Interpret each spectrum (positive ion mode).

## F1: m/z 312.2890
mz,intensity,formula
55.0545,45,C4H7+
67.0542,174,C5H7+
69.0698,117,C5H9+
70.0651,45,C4H8N+
74.0599,338,C3H8NO+
79.0541,43,C6H7+
81.0697,188,C6H9+
83.0854,90,C6H11+
86.0598,299,C4H8NO+
93.0698,45,C7H9+
95.0854,212,C7H11+
97.1010,62,C7H13+
109.1010,126,C8H13+
264.2680,58,C18H34N+ (loss of CH4O2)
276.2680,64,C19H34N+ (loss of 2 H2O)
294.2785,545,C19H36NO+ (loss of H2O)
295.2818,73,
312.2889,999,precursor
ID: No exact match. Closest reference: SPB 17:1;O2 ([M+H]+ 286.2741), shifted by +26.0157 (+C2H2). That gives C19H37NO2 ([M+H]+). The link is tentative. tR 365 s.

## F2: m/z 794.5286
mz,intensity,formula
69.0698,339,C5H9+
95.0853,216,C7H11+
109.1010,654,C8H13+
121.1009,666,
137.0959,245,C9H13O+
147.1165,999,C11H15+
161.1321,337,C12H17+
173.1320,258,C13H17+
187.1478,245,C14H19+
199.1444,288,
227.1386,294,
229.1945,295,C17H25+
241.1177,302,
257.1895,410,C18H25O+
312.1909,366,
354.2014,219,
439.2538,322,C20H39O10+
440.2571,277,
ID: The ion is C40H76NO14+. tR 376 s.

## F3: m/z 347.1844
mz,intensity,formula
81.0697,177,C6H9+
105.0696,125,C8H9+
107.0853,433,C8H11+
109.1010,259,C8H13+
119.0489,149,C8H7O+
123.1165,999,C9H15+
133.0645,117,C9H9O+
149.0957,123,C10H13O+ (loss of C10H14O4)
151.0750,371,C9H11O2+ (loss of C11H16O3)
161.0594,232,C10H9O2+ (loss of C10H18O3)
179.0699,848,C10H11O3+ (loss of C10H16O2)
207.0647,406,C11H11O4+ (loss of C9H16O)
225.0753,148,C11H13O5+ (loss of C9H14)
283.1686,122,C19H23O2+ (loss of CH2O2 + H2O)
301.1790,232,C19H25O3+ (loss of CH2O2)
306.2031,121,
329.1738,120,C20H25O4+ (loss of H2O)
347.1841,555,precursor
ID: The ion is C20H27O5+. tR 342 s.

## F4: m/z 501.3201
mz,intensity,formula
59.0493,135,C3H7O+
69.0698,101,C5H9+
97.0646,106,C6H9O+
107.0853,99,C8H11+
109.1010,91,C8H13+
137.0959,102,C9H13O+
269.1533,101,C18H21O2+
315.1945,156,C20H27O3+ (loss of C10H18O3)
343.1895,122,C21H27O4+ (loss of C9H18O2)
351.2308,249,C24H31O2+ (loss of C6H14O4)
355.2261,100,C23H31O3+ (loss of C7H14O3)
373.2362,247,C23H33O4+ (loss of C7H12O2)
383.2205,125,C24H31O4+ (loss of C6H14O2)
401.2311,999,C24H33O5+ (loss of C6H12O)
402.2346,151,
483.3091,815,C30H43O5+ (loss of H2O)
484.3126,142,
501.3203,196,precursor
ID: The ion is C30H45O6+. tR 364 s.

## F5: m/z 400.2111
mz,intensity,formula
69.0699,118,C5H9+
97.1010,55,C7H13+
107.0489,91,C7H7O+
123.0802,223,C8H11O+
136.0755,999,C8H10NO+
145.1009,54,C11H13+
151.0751,58,C9H11O2+
165.0543,230,C9H9O3+
175.1115,55,C12H15O+
182.0809,223,C9H12NO3+
196.0965,65,C10H14NO3+
201.1635,175,C15H21+ (loss of C8H9NO5)
204.1380,145,C13H18NO+ (loss of C10H12O4)
286.1433,445,C17H20NO3+ (loss of C6H10O2)
287.1462,56,
299.1269,59,C18H19O4+ (loss of C5H11NO)
332.1490,53,C18H22NO5+ (loss of C5H8)
354.2055,56,C22H28NO3+ (loss of CH2O2)
ID: Likely formula C23H29NO5 ([M+H]+, ion C23H30NO5+). Class: Carboxylic acids and derivatives. tR 375 s.

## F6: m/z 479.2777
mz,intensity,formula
69.0698,146,C5H9+
95.0854,70,C7H11+
97.0646,249,C6H9O+
99.0438,58,C5H7O2+
107.0853,73,C8H11+
123.0801,999,C8H11O+
135.0801,77,C9H11O+
163.0750,250,C10H11O2+
191.0699,66,C11H11O3+
255.1735,103,C18H23O+
285.1479,134,C18H21O3+ (loss of C12H18O2)
328.2023,151,C21H28O3+•
329.2100,275,C21H29O3+ (loss of C9H10O2)
433.2727,88,C29H37O3+ (loss of CH2O2)
451.2831,444,C29H39O4+ (loss of CO)
452.2864,69,
461.2672,106,C30H37O4+ (loss of H2O)
479.2778,944,precursor
ID: Precursor ion composition C30H39O5+; no structure assigned. tR 358 s.

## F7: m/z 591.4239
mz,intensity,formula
57.0701,259,C4H9+
69.0698,384,C5H9+
71.0855,232,C5H11+
83.0854,228,C6H11+
109.1010,251,C8H13+
121.1009,350,
133.1010,262,C10H13+
147.1165,443,C11H15+
159.1165,714,C12H15+
161.1322,336,C12H17+
173.1321,999,C13H17+
187.1478,618,C14H19+
201.1634,361,C15H21+
299.2726,630,C22H35+
313.2881,304,C23H37+
314.2959,367,C23H38+•
409.3454,441,C29H45O+ (loss of C6H14O6)
591.4250,253,precursor
ID: The ion is C35H59O7+. tR 389 s.

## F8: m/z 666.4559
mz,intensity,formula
69.0698,512,C5H9+
81.0697,257,C6H9+
83.0853,325,C6H11+
95.0853,290,C7H11+
107.0854,208,C8H11+
109.1009,330,C8H13+
121.1010,239,
123.1165,539,C9H15+
125.1323,209,C9H17+
133.1008,195,C10H13+
135.1165,236,C10H15+
147.1164,208,C11H15+
315.2313,193,C21H31O2+
433.3450,318,
441.3723,630,C30H49O2+
451.3555,795,
469.3662,999,C31H49O3+ (loss of C6H15NO6)
470.3696,182,
ID: Likely formula C37H60O9 ([M+NH4]+, ion C37H64NO9+). tR 347 s.

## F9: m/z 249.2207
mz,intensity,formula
55.0181,564,C3H3O+ (loss of C14H26)
55.0545,263,C4H7+ (loss of C13H22O)
57.0701,438,C4H9+ (loss of C13H20O)
67.0543,264,C5H7+ (loss of C12H22O)
69.0699,819,C5H9+ (loss of C12H20O)
81.0334,551,C5H5O+ (loss of C12H24)
81.0698,586,C6H9+ (loss of C11H20O)
83.0854,405,C6H11+ (loss of C11H18O)
93.0698,243,C7H9+ (loss of C10H20O)
95.0854,873,C7H11+ (loss of C10H18O)
97.1011,448,C7H13+ (loss of C10H16O)
109.1010,600,C8H13+ (loss of C9H16O)
121.1010,245,
123.1166,245,C9H15+ (loss of C8H14O)
137.1323,298,C10H17+ (loss of C7H12O)
161.1322,367,C12H17+ (loss of C5H12O)
231.2104,295,C17H27+ (loss of H2O)
249.2208,999,precursor
ID: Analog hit: FA 18:1 | [M+H-H2O]+ | delta -16.0313 | -CH4. Ion formula C17H29O+. The formula is firmer than the structure. tR 407 s.

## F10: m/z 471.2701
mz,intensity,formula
67.0542,49,C5H7+
69.0698,47,C5H9+
81.0697,125,C6H9+
93.0698,54,C7H9+
95.0490,99,C6H7O+
95.0854,205,C7H11+
107.0490,70,C7H7O+
107.0854,72,C8H11+
109.1010,108,C8H13+
113.0958,77,C7H13O+
121.1011,78,
123.1166,138,C9H15+
135.1165,61,C10H15+
137.1323,56,C10H17+
231.2108,47,C17H27+
249.1458,61,C13H22NaO3+
265.1393,70,
471.2713,999,precursor
ID: Likely formula C26H40O6 ([M+Na]+, ion C26H40NaO6+). tR 343 s.

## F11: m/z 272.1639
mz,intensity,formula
57.0701,36,
71.0854,35,
81.0697,97,C6H9+ (loss of C11H13NO2)
83.0489,44,C5H7O+ (loss of C12H15NO)
86.0598,49,
95.0853,46,
104.0704,42,
105.0697,999,C8H9+ (loss of C9H13NO2)
106.0730,42,
107.0853,56,C8H11+ (loss of C9H11NO2)
109.1010,33,C8H13+ (loss of C9H9NO2)
122.0962,709,C8H12N+ (loss of C9H10O2)
123.0802,273,C8H11O+ (loss of C9H11NO)
125.0958,819,C8H13O+ (loss of C9H9NO)
126.0991,34,
148.0754,33,C9H10NO+ (loss of C8H12O)
151.0750,36,C9H11O2+ (loss of C8H11N)
272.1639,731,precursor
ID: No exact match. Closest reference: FA 9:2;O amide of phenethylamine ([M+H-H2O]+ 256.1696), shifted by +15.9949 (+O). Ion formula C17H22NO2+. Probably an extra oxygen (hydroxylated or oxidized form); the site is not known. Treat the relationship as a lead only. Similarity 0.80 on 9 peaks. tR 349 s.

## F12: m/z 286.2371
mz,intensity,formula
57.0701,361,C4H9+
69.0699,38,
71.0854,521,C5H11+
81.0697,108,C6H9+
85.1010,523,C6H13+
86.0598,999,C4H8NO+
95.0853,343,C7H11+ (loss of C9H21NO3)
99.0802,68,C6H11O+ (loss of C10H21NO2)
99.1167,49,C7H15+ (loss of C9H17NO3)
100.0755,331,C5H10NO+ (loss of C11H22O2)
101.0596,439,C5H9O2+ (loss of C11H23NO)
107.0854,35,
109.1010,121,C8H13+ (loss of C8H19NO3)
113.0594,469,C6H9O2+ (loss of C10H23NO)
118.0860,795,C5H12NO2+ (loss of C11H20O)
151.1478,505,C11H19+ (loss of C5H13NO3)
169.1584,48,C11H21O+ (loss of C5H11NO2)
286.2366,514,precursor
ID: Likely formula C16H31NO3 ([M+H]+, ion C16H32NO3+). tR 359 s.

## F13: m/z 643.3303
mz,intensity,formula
69.0335,300,C4H5O+
81.0698,291,C6H9+
85.0283,572,C4H5O2+
107.0854,322,C8H11+
109.0282,372,C6H5O2+
109.1011,465,C8H13+
119.0854,315,C9H11+
121.1011,606,
135.0802,446,C9H11O+
147.1166,999,C11H15+
149.1323,404,C11H17+
161.1323,492,C12H17+
173.1323,410,C13H17+
177.1270,466,C12H17O+
187.0602,295,C8H11O5+
187.1478,779,C14H19+
229.1947,962,C17H25+
257.1896,724,C18H25O+
ID: The ion is C32H51O13+. tR 401 s.

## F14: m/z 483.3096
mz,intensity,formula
69.0698,38,
95.0853,35,
97.0646,71,C6H9O+
107.0853,26,
119.0853,43,C9H11+
123.0802,378,C8H11O+
123.1163,28,
297.2197,65,C21H29O+ (loss of C9H14O4)
299.1995,34,
314.2233,108,C21H30O2+•
315.2306,146,C21H31O2+ (loss of C9H12O3)
419.2932,78,C29H39O2+ (loss of CH2O2 + H2O)
437.3038,330,C29H41O3+ (loss of CH2O2)
438.3073,59,
447.2876,98,C30H39O3+ (loss of 2 H2O)
465.2984,999,C30H41O4+ (loss of H2O)
466.3016,176,
483.3087,38,precursor
ID: The ion is C30H43O5+. tR 371 s.

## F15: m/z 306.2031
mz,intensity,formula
67.0543,6,C5H7+
69.0698,9,C5H9+
70.0651,38,C4H8N+
72.0806,6,C4H10N+
81.0699,13,C6H9+
83.0854,5,C6H11+
93.0697,5,C7H9+
95.0489,7,C6H7O+
95.0854,10,C7H11+
107.0852,9,C8H11+ (loss of C8H18NNaO3)
109.1009,7,C8H13+ (loss of C8H16NNaO3)
113.0595,92,C6H9O2+ (loss of C10H20NNaO)
114.0628,55,
114.0911,9,C6H12NO+ (loss of C10H17NaO2)
121.1007,6,
165.1020,56,
260.1280,16,
306.2033,999,precursor
ID: The ion is C16H29NNaO3+. Another ion of the same compound would help confirm this. tR 345 s.

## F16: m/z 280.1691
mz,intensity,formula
67.0542,29,
69.0699,22,
81.0697,58,C6H9+ (loss of C13H13NO)
95.0853,55,C7H11+ (loss of C12H11NO)
105.0697,999,C8H9+ (loss of C11H13NO)
106.0730,41,
107.0852,29,
109.1010,31,
122.0962,828,C8H12N+ (loss of C11H10O)
123.0996,37,
131.0853,452,C10H11+ (loss of C9H11NO)
132.0885,21,
135.0802,27,
149.0229,26,
280.1689,476,precursor
ID: Likely formula C19H21NO ([M+H]+, ion C19H22NO+). tR 352 s.
Structure candidates for C19H21NO [M+H]+, most likely first: 2-(2,3-dihydro-1H-inden-5-yl)-N-(2-phenylethyl)acetamide, O=C(Cc1ccc2c(c1)CCC2)NCCc1ccccc1 13% | something else 87%

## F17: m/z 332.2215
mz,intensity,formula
76.0392,368,C2H6NO2+
81.0697,116,C6H9+
95.0853,140,C7H11+
107.0853,153,C8H11+
119.0853,278,C9H11+
131.0853,127,C10H11+
133.1010,119,C10H13+ (loss of C10H17NO3)
145.1009,369,C11H13+ (loss of C9H17NO3)
149.0594,299,C9H9O2+ (loss of C11H21NO)
159.1165,343,C12H15+ (loss of C8H15NO3)
173.1321,320,C13H17+ (loss of C7H13NO3)
197.1320,143,C15H17+ (loss of C5H13NO3)
213.1633,167,C16H21+ (loss of C4H9NO3)
215.1790,999,C16H23+ (loss of C4H7NO3)
229.1947,252,C17H25+ (loss of C3H5NO3)
239.1789,170,C18H23+ (loss of C2H7NO3)
257.1895,421,C18H25O+ (loss of C2H5NO2)
332.2212,476,precursor
ID: The ion is C20H30NO3+. tR 363 s.

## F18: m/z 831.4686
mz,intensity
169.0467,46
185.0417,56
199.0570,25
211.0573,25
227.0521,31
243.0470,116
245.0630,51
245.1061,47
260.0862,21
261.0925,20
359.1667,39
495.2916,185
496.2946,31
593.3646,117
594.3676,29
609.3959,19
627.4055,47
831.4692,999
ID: Unassigned. tR 373 s.

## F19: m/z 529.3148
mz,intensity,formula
59.0493,58,C3H7O+
69.0698,104,C5H9+
97.0646,181,C6H9O+
115.0751,54,C6H11O2+
123.0801,414,C8H11O+
213.1267,45,C15H17O+
215.1425,219,C15H19O+
255.1738,64,C18H23O+
337.2152,100,C23H29O2+ (loss of C8H16O5)
343.2258,76,C22H31O3+ (loss of C9H14O4)
365.2096,63,C24H29O3+ (loss of C7H16O4)
433.2748,43,
465.2987,169,C30H41O4+ (loss of CH2O2 + H2O)
483.3092,207,C30H43O5+ (loss of CH2O2)
493.2937,278,C31H41O5+ (loss of 2 H2O)
494.2974,44,
511.3042,999,C31H43O6+ (loss of H2O)
512.3075,183,
ID: The ion is C31H45O7+. tR 361 s.

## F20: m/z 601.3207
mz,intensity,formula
85.0283,193,C4H5O2+
95.0854,174,C7H11+
107.0854,169,C8H11+
109.1011,453,C8H13+
119.0854,181,C9H11+
121.1010,304,
133.1011,181,C10H13+
137.0959,203,C9H13O+
147.1166,764,C11H15+
159.1168,188,C12H15+
161.1322,349,C12H17+
173.1320,235,C13H17+
187.1479,812,C14H19+
201.1634,191,C15H21+
229.1947,999,C17H25+
239.1790,235,C18H23+
257.1897,619,C18H25O+
275.2005,204,C18H27O2+
ID: The ion is C30H49O12+. tR 378 s.

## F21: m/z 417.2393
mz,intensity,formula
67.0542,198,C5H7+
69.0699,84,C5H9+
81.0697,348,C6H9+
95.0853,346,C7H11+
97.1011,93,C7H13+
98.9840,317,
107.0853,90,C8H11+
109.1010,225,C8H13+
121.1009,125,
123.1165,131,C9H15+
155.0100,999,
161.1321,98,C12H17+
163.1477,97,C12H19+
200.0914,197,
245.2258,197,C18H29+ (loss of C8H5NaO3)
263.2364,458,C18H31O+ (loss of C8H3NaO2)
398.2680,204,
399.2750,84,
ID: The ion is C26H34NaO3+. Another ion of the same compound would help confirm this. tR 396 s.

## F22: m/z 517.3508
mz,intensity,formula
69.0335,52,C4H5O+
71.0855,236,C5H11+
93.0697,40,C7H9+
103.0612,110,
109.1010,147,C8H13+
111.0802,39,
121.1010,390,
139.1115,999,C9H15O+
140.1147,44,
323.2363,60,C23H31O+ (loss of C8H18O5)
335.2357,38,
353.2455,46,
429.2625,52,C26H37O5+ (loss of C5H12O)
469.3301,275,C30H45O4+ (loss of CH4O2)
470.3345,39,
481.3300,40,C31H45O4+ (loss of 2 H2O)
499.3409,850,C31H47O5+ (loss of H2O)
500.3446,149,
ID: The ion is C31H49O6+. tR 345 s.

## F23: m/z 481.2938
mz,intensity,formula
69.0699,46,C5H9+
95.0854,44,C7H11+
97.0647,79,C6H9O+
107.0854,449,C8H11+
109.1010,79,C8H13+
123.0802,684,C8H11O+
144.1017,73,
297.1839,47,C20H25O2+ (loss of C10H16O3)
312.2077,113,C21H28O2+•
313.2153,301,C21H29O2+ (loss of C9H12O3)
417.2779,41,C29H37O2+ (loss of CH2O2 + H2O)
435.2884,500,C29H39O3+ (loss of CH2O2)
436.2916,90,
437.3039,95,C29H41O3+ (loss of CO2)
445.2720,77,C30H37O3+ (loss of 2 H2O)
463.2833,999,C30H39O4+ (loss of H2O)
464.2866,211,
481.2975,301,precursor
ID: The ion is C30H41O5+. tR 391 s.

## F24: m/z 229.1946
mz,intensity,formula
67.0542,81,C5H7+ (loss of C12H18)
71.0490,101,
81.0697,58,C6H9+ (loss of C11H16)
83.0853,64,C6H11+ (loss of C11H14)
95.0853,117,C7H11+ (loss of C10H14)
107.0853,76,C8H11+ (loss of C9H14)
109.1010,257,C8H13+ (loss of C9H12)
119.0852,65,C9H11+ (loss of C8H14)
121.1008,154,
133.1009,67,C10H13+ (loss of C7H12)
135.1167,76,C10H15+ (loss of C7H10)
145.1008,124,C11H13+ (loss of C6H12)
147.1165,58,C11H15+ (loss of C6H10)
159.1164,140,C12H15+ (loss of C5H10)
173.1320,425,C13H17+ (loss of C4H8)
187.1477,999,C14H19+ (loss of C3H6)
188.1513,67,
229.1945,997,precursor
ID: The ion is C17H25+. tR 385 s.

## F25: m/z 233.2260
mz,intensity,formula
57.0701,45,C4H9+ (loss of C13H20)
69.0698,172,C5H9+ (loss of C12H20)
81.0697,50,C6H9+ (loss of C11H20)
83.0853,111,C6H11+ (loss of C11H18)
93.0697,79,C7H9+ (loss of C10H20)
95.0853,96,C7H11+ (loss of C10H18)
97.1010,79,C7H13+ (loss of C10H16)
105.0696,39,
107.0853,150,C8H11+ (loss of C9H18)
109.1010,72,C8H13+ (loss of C9H16)
121.1009,999,
122.1042,42,
123.1165,65,C9H15+ (loss of C8H14)
135.1165,98,C10H15+ (loss of C7H14)
149.1322,47,C11H17+ (loss of C6H12)
163.1477,218,C12H19+ (loss of C5H10)
177.1634,81,C13H21+ (loss of C4H8)
233.2257,257,precursor
ID: The ion is C17H29+. tR 384 s.

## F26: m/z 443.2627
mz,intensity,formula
55.0181,107,C3H3O+
57.0337,211,C3H5O+
69.0698,156,C5H9+
75.0440,999,C3H7O2+
81.0697,115,C6H9+
83.0854,86,C6H11+
85.0283,160,C4H5O2+
95.0853,189,C7H11+
97.1010,107,C7H13+
103.0388,539,C4H7O3+
109.1010,128,C8H13+
129.0180,78,C5H5O4+
131.0336,279,C5H7O4+
139.1115,110,C9H15O+
141.0179,114,C6H5O4+
159.0285,375,C6H7O5+
249.2207,83,C17H29O+ (loss of C6H10O7)
425.2519,118,C23H37O7+ (loss of H2O)
ID: Ion formula probably C23H39O8+. tR 407 s.

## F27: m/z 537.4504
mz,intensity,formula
81.0697,768,C6H9+
93.0697,437,C7H9+
95.0854,999,C7H11+
107.0853,606,C8H11+
109.1009,976,C8H13+
121.1010,839,
123.1165,443,C9H15+
127.1115,563,C8H15O+
133.1009,464,C10H13+
135.1165,865,C10H15+
147.1164,435,C11H15+
149.1322,663,C11H17+
153.1269,558,C10H17O+
161.1321,509,C12H17+
163.1477,653,C12H19+
189.1634,613,C14H21+
203.1791,449,C15H23+
465.4082,452,C33H53O+ (loss of H8O4)
ID: Ion formula probably C33H61O5+. Another ion of the same compound would help confirm this. tR 348 s.

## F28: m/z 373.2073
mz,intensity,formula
58.0653,131,C3H8N+
69.0699,58,C5H9+
71.0491,87,C4H7O+
72.0807,999,C4H10N+
86.0598,196,C4H8NO+
95.0851,58,C7H11+
129.0545,84,C6H9O3+
147.0647,103,C6H11O4+
171.1124,678,C8H15N2O2+
175.1077,69,C7H15N2O3+ (loss of C9H14N2O3)
185.1281,222,C9H17N2O2+ (loss of C7H12N2O4)
191.1062,68,C12H15O2+ (loss of C4H14N4O4)
199.1074,667,C9H15N2O3+ (loss of C7H14N2O3)
213.1229,145,C10H17N2O3+ (loss of C6H12N2O3)
298.1754,593,C14H24N3O4+ (loss of C2H5NO2)
299.1788,60,
333.2414,187,
373.2064,287,precursor
ID: Likely formula C16H28N4O6 ([M+H]+, ion C16H29N4O6+). tR 397 s.

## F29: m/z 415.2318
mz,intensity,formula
57.0337,222,C3H5O+
69.0698,178,C5H9+
75.0439,999,C3H7O2+
81.0697,722,C6H9+
85.0282,151,C4H5O2+
95.0853,145,C7H11+
97.0646,105,C6H9O+
103.0387,527,C4H7O3+
109.1009,164,C8H13+
119.0853,322,C9H11+
123.1165,116,C9H15+
131.0336,258,C5H7O4+
147.1164,107,C11H15+
157.1008,107,C12H13+
159.0284,342,C6H7O5+
253.1945,314,C19H25+ (loss of C2H10O8)
271.2050,596,C19H27O+ (loss of C2H8O7)
397.2216,113,C21H33O7+ (loss of H2O)
ID: Ion formula probably C21H35O8+. tR 368 s.

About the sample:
Sample origin: Alternaria
Acquired on: Q Exactive
Study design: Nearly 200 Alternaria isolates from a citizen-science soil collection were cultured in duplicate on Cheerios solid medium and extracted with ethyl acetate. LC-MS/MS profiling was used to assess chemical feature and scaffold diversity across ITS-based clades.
Extract: ethyl acetate
Time: 3 weeks
Material: fungal culture extract
Method: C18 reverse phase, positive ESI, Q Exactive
Study: Chemical and Genetic Fungal Diversity
MassIVE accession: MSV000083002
